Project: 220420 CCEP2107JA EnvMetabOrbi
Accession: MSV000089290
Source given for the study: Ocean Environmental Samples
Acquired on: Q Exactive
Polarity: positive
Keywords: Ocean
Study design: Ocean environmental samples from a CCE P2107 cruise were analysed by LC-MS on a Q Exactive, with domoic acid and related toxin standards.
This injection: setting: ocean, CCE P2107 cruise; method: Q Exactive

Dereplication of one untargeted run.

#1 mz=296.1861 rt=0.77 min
{"peaks": {"97.029": [6, "C5H5O2+"], "103.039": [4, "C4H7O3+"], "127.039": [7, "C6H7O3+"], "149.096": [4, "C10H13O+"], "165.091": [5, "C10H13O2+"], "187.060": 4, "191.107": [4, "C12H15O2+"], "208.133": [4, "C12H18NO2+"], "250.144": [9, "C14H20NO3+"], "296.186": [100, "C16H26NO4+ precursor"]}}
Composition C16H26NO4+; not identified further.

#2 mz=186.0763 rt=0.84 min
{"peaks": {"84.045": [12, "C4H6NO+"], "96.045": [15, "C5H6NO+"], "98.060": [25, "C5H8NO+"], "106.008": 10, "126.055": [56, "C6H8NO2+"], "128.951": 17, "138.055": [100, "C7H8NO2+"], "144.066": [47, "C6H10NO3+"], "168.065": [16, "C8H10NO3+"], "186.078": [22, "C8H12NO4+ precursor"]}}
Composition C8H12NO4+; not identified further. May be an in-source fragment.

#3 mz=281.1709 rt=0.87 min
{"peaks": {"84.045": [10, "C4H6NO+"], "98.060": [6, "C5H8NO+"], "126.055": [62, "C6H8NO2+"], "138.055": [61, "C7H8NO2+"], "144.066": [29, "C6H10NO3+"], "168.066": [21, "C8H10NO3+"], "186.076": [44, "C8H12NO4+"], "204.087": [100, "C8H14NO5+"], "218.103": [8, "C9H16NO5+"], "236.113": [26, "C9H18NO6+"]}}
Likely formula C11H21NO6 ([M+NH4]+, ion C11H25N2O6+).
Structure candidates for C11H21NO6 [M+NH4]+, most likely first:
- 41% CC(=O)NC1C(OC(C)C)OC(CO)C(O)C1O
- 26% CCCOC1OC(CO)C(O)C(O)C1NC(C)=O
- 33% something else

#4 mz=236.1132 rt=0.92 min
{"peaks": {"84.045": [11, "C4H6NO+"], "96.044": [6, "C5H6NO+"], "97.029": 4, "98.060": 7, "126.055": [40, "C6H8NO2+"], "138.055": [100, "C7H8NO2+"], "144.066": [27, "C6H10NO3+"], "168.066": [21, "C8H10NO3+"], "186.076": [19, "C8H12NO4+"], "204.087": [17, "C8H14NO5+ HexNAc oxonium"]}}
C9H17NO6, seen as [M+H]+. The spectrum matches Methyl 2-acetamido-2-deoxy-beta-D-glucopyranoside, COC1OC(CO)C(O)C(O)C1NC(C)=O (MSI level 2). May be an in-source fragment of 3.

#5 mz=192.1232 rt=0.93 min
{"peaks": {"84.045": [59, "C4H6NO+"], "86.060": [18, "C4H8NO+"], "98.060": [45, "C5H8NO+"], "99.044": [36, "C5H7O2+"], "101.060": [13, "C5H9O2+"], "118.086": [63, "C5H12NO2+"], "128.071": [19, "C6H10NO2+"], "142.087": [17, "C7H12NO2+"], "160.097": [100, "C7H14NO3+"], "192.123": [35, "C8H18NO4+ precursor"]}}
Composition C8H18NO4+; not identified further.

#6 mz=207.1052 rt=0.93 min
{"peaks": {"85.029": 3, "87.044": [5, "C4H7O2+"], "97.029": [7, "C5H5O2+"], "101.060": [51, "C5H9O2+"], "127.075": 4, "145.086": [100, "C7H13O3+"]}}
Best formula C9H18O3S as [M+H]+; not identified further.

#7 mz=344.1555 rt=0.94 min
{"peaks": {"85.029": [85, "C4H5O2+"], "89.060": [15, "C4H9O2+"], "97.029": [76, "C5H5O2+"], "115.039": [89, "C5H7O3+"], "127.039": [43, "C6H7O3+"], "133.050": [100, "C5H9O4+"], "145.050": [69, "C6H9O4+"], "163.060": [40, "C6H11O5+"], "295.103": [16, "C11H19O9+"], "344.150": 19}}
Likely formula C12H22O10 ([M+NH4]+, ion C12H26NO10+). Likely class: Organooxygen compounds.

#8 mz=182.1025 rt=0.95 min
{"peaks": {"85.029": [22, "C4H5O2+"], "87.044": [8, "C4H7O2+"], "97.029": [10, "C5H5O2+"], "115.039": [38, "C5H7O3+"], "123.044": 9, "133.050": [100, "C5H9O4+"], "136.076": 29, "150.055": 15, "164.071": 14, "165.055": 10}}
Likely formula C6H12O5 ([M+NH4]+, ion C6H16NO5+).

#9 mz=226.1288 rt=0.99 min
{"peaks": {"85.029": [100, "C4H5O2+"], "87.044": [31, "C4H7O2+"], "97.029": [25, "C5H5O2+"], "99.044": [57, "C5H7O2+"], "105.055": [23, "C4H9O3+"], "127.039": [82, "C6H7O3+"], "141.055": [34, "C7H9O3+"], "145.050": [53, "C6H9O4+"], "159.065": [83, "C7H11O4+"], "177.076": [59, "C7H13O5+"]}}
Likely formula C8H16O6 ([M+NH4]+, ion C8H20NO6+). Likely class: Organooxygen compounds.

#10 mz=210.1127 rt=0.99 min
{"peaks": {"83.049": [5, "C5H7O+"], "85.029": [19, "C4H5O2+"], "87.044": [12, "C4H7O2+"], "99.044": [9, "C5H7O2+"], "101.060": [8, "C5H9O2+"], "136.076": [63, "C8H10NO+"], "161.081": 7, "192.102": [14, "C11H14NO2+"], "193.109": [7, "C11H15NO2+•"], "210.113": [100, "C11H16NO3+ precursor"]}}
Composition C11H16NO3+; not identified further.

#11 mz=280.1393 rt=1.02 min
{"peaks": {"100.112": [22, "C6H14N+"], "111.044": [23, "C6H7O2+"], "118.050": [29, "C4H8NO3+"], "126.055": [30, "C6H8NO2+"], "144.066": [20, "C6H10NO3+"], "170.082": [25, "C8H12NO3+"], "182.082": [18, "C9H12NO3+"], "230.103": [42, "C10H16NO5+"], "248.113": [100, "C10H18NO6+"], "262.127": 18}}
Likely formula C11H21NO7 ([M+H]+, ion C11H22NO7+).

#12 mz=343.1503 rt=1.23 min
{"peaks": {"253.119": [5, "C12H17N2O4+"], "255.098": [7, "C11H15N2O5+"], "282.120": 5, "283.129": [6, "C13H19N2O5+"], "297.108": [13, "C13H17N2O6+"], "297.145": [11, "C14H21N2O5+"], "310.116": [7, "C14H18N2O6+•"], "325.103": 3, "328.128": 7, "343.151": [100, "C15H23N2O7+ precursor"]}}
Likely formula C15H22N2O7 ([M+H]+, ion C15H23N2O7+).

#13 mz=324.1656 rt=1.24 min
{"peaks": {"87.044": [29, "C4H7O2+"], "98.060": [12, "C5H8NO+"], "116.071": [8, "C5H10NO2+"], "130.087": [79, "C6H12NO2+"], "158.082": [8, "C7H12NO3+"], "242.103": [9, "C11H16NO5+"], "260.114": [14, "C11H18NO6+"], "274.130": 13, "292.140": [100, "C12H22NO7+"], "307.126": 10}}
Likely formula C13H25NO8 ([M+H]+, ion C13H26NO8+).

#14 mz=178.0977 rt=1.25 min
{"peaks": {"83.049": [7, "C5H7O+"], "85.029": 26, "85.065": [5, "C5H9O+"], "87.044": 20, "99.044": 7, "101.060": 4, "119.049": [5, "C8H7O+"], "136.076": [57, "C8H10NO+"], "161.071": [9, "C9H9N2O+"], "178.098": [100, "C9H12N3O+ precursor"]}}
Composition C9H12N3O+; not identified further.

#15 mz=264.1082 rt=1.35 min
{"peaks": {"83.049": [20, "C5H7O+"], "84.045": [18, "C4H6NO+"], "104.071": [25, "C4H10NO2+"], "111.044": [34, "C6H7O2+"], "126.055": [31, "C6H8NO2+"], "128.071": [23, "C6H10NO2+"], "144.066": [100, "C6H10NO3+"], "146.081": [16, "C6H12NO3+"], "214.107": 16, "232.118": 45}}
Likely formula C10H17NO7 ([M+H]+, ion C10H18NO7+).

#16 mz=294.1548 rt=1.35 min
{"peaks": {"84.045": [15, "C4H6NO+"], "98.060": [15, "C5H8NO+"], "111.044": [18, "C6H7O2+"], "126.055": [23, "C6H8NO2+"], "144.066": [43, "C6H10NO3+"], "184.097": [20, "C9H14NO3+"], "196.061": [100, "C9H10NO4+"], "226.107": [17, "C11H16NO4+"], "244.118": [43, "C11H18NO5+"], "262.130": 94}}
Likely formula C12H23NO7 ([M+H]+, ion C12H24NO7+).

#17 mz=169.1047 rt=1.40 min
{"peaks": {"81.070": [6, "C6H9+"], "87.027": [26, "C4H7S+"], "93.070": [6, "C7H9+"], "101.042": [54, "C5H9S+"], "107.086": [6, "C8H11+"], "109.065": 5, "127.058": [16, "C7H11S+"], "135.117": [5, "C10H15+"], "137.034": 8, "169.105": [100, "C10H17S+ precursor"]}}
Composition C10H17S+; not identified further.

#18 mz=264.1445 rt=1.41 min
{"peaks": {"83.049": [29, "C5H7O+"], "84.045": [47, "C4H6NO+"], "104.071": [30, "C4H10NO2+"], "111.044": [54, "C6H7O2+"], "126.055": [100, "C6H8NO2+"], "128.071": [42, "C6H10NO2+"], "144.066": [91, "C6H10NO3+"], "196.097": [29, "C10H14NO3+"], "214.107": [34, "C10H16NO4+"], "232.118": [81, "C10H18NO5+"]}}
Likely formula C11H21NO6 ([M+H]+, ion C11H22NO6+). Likely class: Organooxygen compounds.

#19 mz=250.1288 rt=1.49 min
{"peaks": {"98.060": [20, "C5H8NO+"], "126.055": [36, "C6H8NO2+"], "130.087": [21, "C6H12NO2+"], "140.071": [18, "C7H10NO2+"], "141.055": [17, "C7H9O3+"], "144.066": [23, "C6H10NO3+"], "158.082": [100, "C7H12NO3+"], "182.082": [22, "C9H12NO3+"], "200.092": [23, "C9H14NO4+"], "218.103": [56, "C9H16NO5+"]}}
Likely formula C10H19NO6 ([M+H]+, ion C10H20NO6+). Likely class: Organooxygen compounds.

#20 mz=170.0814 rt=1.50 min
{"peaks": {"82.065": [17, "C5H8N+"], "83.049": [39, "C5H7O+"], "84.045": [19, "C4H6NO+"], "98.060": [10, "C5H8NO+"], "110.060": [29, "C6H8NO+"], "111.044": [78, "C6H7O2+"], "124.076": [9, "C7H10NO+"], "128.071": [100, "C6H10NO2+"], "152.071": [19, "C8H10NO2+"], "170.082": [19, "C8H12NO3+ precursor"]}}
Composition C8H12NO3+; not identified further. May be an in-source fragment.
